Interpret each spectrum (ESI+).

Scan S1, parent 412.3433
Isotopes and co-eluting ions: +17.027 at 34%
strong (>30%): 60.080 [C3H10N+] 85.029 [C4H5O2+] 412.342 [C24H46NO4+ precursor]
medium (5-30%): 123.116 [C9H15+] 144.096 184.074 251.257 269.169 297.206 [C17H29O4+]
Result: Ion formula C24H46NO4+; adduct and structure open. Retention 164 s.

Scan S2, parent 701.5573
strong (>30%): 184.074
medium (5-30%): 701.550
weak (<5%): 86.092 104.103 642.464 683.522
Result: Lipid: SM 34:2;O2 (C39H77N2O6P, [M+H]+). Retention 164 s.

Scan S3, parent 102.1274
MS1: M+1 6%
strong (>30%): 41.040 [C3H5+] 43.055 [C3H7+]
medium (5-30%): 60.083 102.125
Result: Ion formula C6H16N+; adduct and structure open. Likely class: Organonitrogen compounds. Retention 165 s.

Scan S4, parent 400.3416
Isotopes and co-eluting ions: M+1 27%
strong (>30%): 85.028 [C4H5O2+] 400.343 [C23H46NO4+ precursor]
medium (5-30%): 60.081 [C3H10N+] 341.261
weak (<5%): 71.086 81.073 95.087 97.107 109.102 144.096 239.234 257.249
Result: Ion formula C23H46NO4+; adduct and structure open. Retention 166 s.

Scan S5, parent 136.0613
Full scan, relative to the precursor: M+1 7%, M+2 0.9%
strong (>30%): 119.034 [C5H3N4+]
medium (5-30%): 65.012 [C3HN2+] 67.031 92.026 94.040 [C4H4N3+] 109.051 [C4H5N4+]
weak (<5%): 40.015 43.029 44.047 55.030 [C2H3N2+] 65.037 77.012 [C4HN2+] 82.038 109.016
Result: C5H5N5, seen as [M+H]+. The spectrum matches Adenine, Nc1ncnc2[nH]cnc12 (MSI level 2). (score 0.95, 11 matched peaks). Retention 166 s.

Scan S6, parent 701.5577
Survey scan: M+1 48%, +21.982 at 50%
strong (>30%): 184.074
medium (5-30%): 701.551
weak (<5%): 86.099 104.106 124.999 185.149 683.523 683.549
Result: sphingomyelin; SM 34:2;O2; C39H77N2O6P; [M+H]+. Retention 167 s.

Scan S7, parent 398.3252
strong (>30%): 85.029 [C4H5O2+] 136.061 [C4H10NO4+]
medium (5-30%): 60.080 [C3H10N+] 69.072 97.027 [C5H5O2+] 111.079 [C7H11O+] 139.100 144.101 [C7H14NO2+] 149.131 [C11H17+] 215.083 227.071 227.128 [C12H19O4+] 237.225 339.257
weak (<5%): 57.034 69.033 71.080 81.066
Result: Ion formula C23H44NO4+; adduct and structure open. Likely class: Fatty Acyls. Retention 167 s.

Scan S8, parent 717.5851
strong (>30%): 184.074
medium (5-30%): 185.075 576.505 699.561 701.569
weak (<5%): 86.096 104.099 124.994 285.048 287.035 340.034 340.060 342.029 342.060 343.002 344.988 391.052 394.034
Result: Lipid: SM 35:1;O2 (C40H81N2O6P, [M+H]+). Only the total of carbons and double bonds is known. Retention 170 s.

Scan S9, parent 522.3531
strong (>30%): 184.072 [C5H15NO4P+]
medium (5-30%): 104.106 [C5H14NO+] 504.341 [C26H51NO6P+]
weak (<5%): 86.095 258.106 339.283
Result: LPC 18:1, C26H52NO7P, [M+H]+; lysophosphatidylcholine by its class-specific fragments. Retention 171 s.

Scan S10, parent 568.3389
strong (>30%): 104.109 184.076 [C12H10NO+]
medium (5-30%): 550.336
weak (<5%): 86.093 96.919 258.103 385.274 433.123 504.341 522.316 522.351 550.379
Result: LPC 22:6, C30H50NO7P, [M+H]+ (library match). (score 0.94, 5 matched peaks). Retention 171 s.

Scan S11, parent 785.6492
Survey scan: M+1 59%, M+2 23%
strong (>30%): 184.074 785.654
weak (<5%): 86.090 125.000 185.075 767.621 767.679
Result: Lipid: SM 40:2;O2 (C45H89N2O6P, [M+H]+). Only the total of carbons and double bonds is known. Retention 172 s.

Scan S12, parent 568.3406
strong (>30%): 104.107 [C5H14NO+] 184.072 [C5H15NO4P+]
medium (5-30%): 550.310 550.330 [C30H49NO6P+] 550.356
weak (<5%): 71.076 86.092 86.103 258.097 258.117 392.685 433.128 550.373
Result: Fragments are those of a lysophosphatidylcholine. Mass fits LPC 22:6, C30H50NO7P, as [M+H]+. Double-bond position and branching are not determined. Retention 172 s.

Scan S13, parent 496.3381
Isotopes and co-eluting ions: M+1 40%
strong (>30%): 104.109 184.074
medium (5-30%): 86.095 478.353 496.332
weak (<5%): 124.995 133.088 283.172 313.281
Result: Ion formula C24H51NO7P+; adduct and structure open. Likely class: Glycerophospholipids. May be an in-source fragment. Retention 173 s.

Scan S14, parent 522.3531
strong (>30%): 184.072 [C5H15NO4P+]
medium (5-30%): 104.106 [C5H14NO+] 504.328
weak (<5%): 86.097 124.997 258.106 339.285 339.306
Result: Level 3: LPC 18:1 | C26H52NO7P | [M+H]+. Retention 173 s.

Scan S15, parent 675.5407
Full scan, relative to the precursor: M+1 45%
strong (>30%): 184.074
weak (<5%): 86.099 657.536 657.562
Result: Lipid SM 32:1;O2 (C37H75N2O6P, [M+H]+); chains and positions are not fixed. Retention 173 s.

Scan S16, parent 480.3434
strong (>30%): 104.106 [C5H14NO+] 480.340 [C24H51NO6P+ precursor]
medium (5-30%): 86.099 184.072 [C5H15NO4P+] 240.104 339.257
weak (<5%): 44.050 60.083 83.089 124.997 166.065 181.019 240.124 279.260 326.355 339.267 [C17H40O4P+] 339.293 436.337
Result: Ion C24H51NO6P+, likely [M+H]+ of C24H50NO6P; structure open. Retention 173 s.

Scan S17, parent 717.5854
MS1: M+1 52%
strong (>30%): 184.076 [C12H10NO+]
weak (<5%): 60.080 86.097 185.069 185.080 186.079 689.576 699.594 699.627
Result: Lipid SM 35:1;O2 (C40H81N2O6P, [M+H]+); chains and positions are not fixed. Retention 174 s.

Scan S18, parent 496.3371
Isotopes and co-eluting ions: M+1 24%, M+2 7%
strong (>30%): 104.106 [C5H14NO+] 184.072 [C5H15NO4P+]
medium (5-30%): 478.322
weak (<5%): 60.079 86.095 124.998 185.082 258.108 313.256 313.268
Result: Lipid: LPC 16:0 (C24H50NO7P, [M+H]+). Retention 175 s.

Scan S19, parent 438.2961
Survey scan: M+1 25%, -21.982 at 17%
strong (>30%): 266.286 [C18H36N+] 284.292 [C18H38NO+] 284.309 284.318 420.290 [C21H43NO5P+]
medium (5-30%): 89.056 133.078 133.094 155.003 239.136 420.270 438.297 [C21H45NO6P+ precursor]
Result: Ion formula C21H45NO6P+; adduct and structure open. Retention 176 s.

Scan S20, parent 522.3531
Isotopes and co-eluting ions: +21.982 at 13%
strong (>30%): 104.106 [C5H14NO+] 184.072 [C5H15NO4P+]
medium (5-30%): 504.338 522.351 [C26H53NO7P+ precursor]
weak (<5%): 60.084 86.095 339.296
Result: LPC 18:1, C26H52NO7P, [M+H]+; lysophosphatidylcholine by its class-specific fragments. Retention 176 s.

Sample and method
Organism: Homo sapiens
Acquired on: ABI Sciex 6600 TripleTOF
Study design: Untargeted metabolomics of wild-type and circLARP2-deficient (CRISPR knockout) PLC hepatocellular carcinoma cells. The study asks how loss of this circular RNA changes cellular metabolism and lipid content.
Run details: genotype: circLARP2 knockout; material: Cultured cells; strain: PLC/PRF/5 (PLC) hepatocellular carcinoma cell line; chromatography: HILIC; ACQUITY UPLC BEH Amide (100 x 2.1mm,1.7um)
Title: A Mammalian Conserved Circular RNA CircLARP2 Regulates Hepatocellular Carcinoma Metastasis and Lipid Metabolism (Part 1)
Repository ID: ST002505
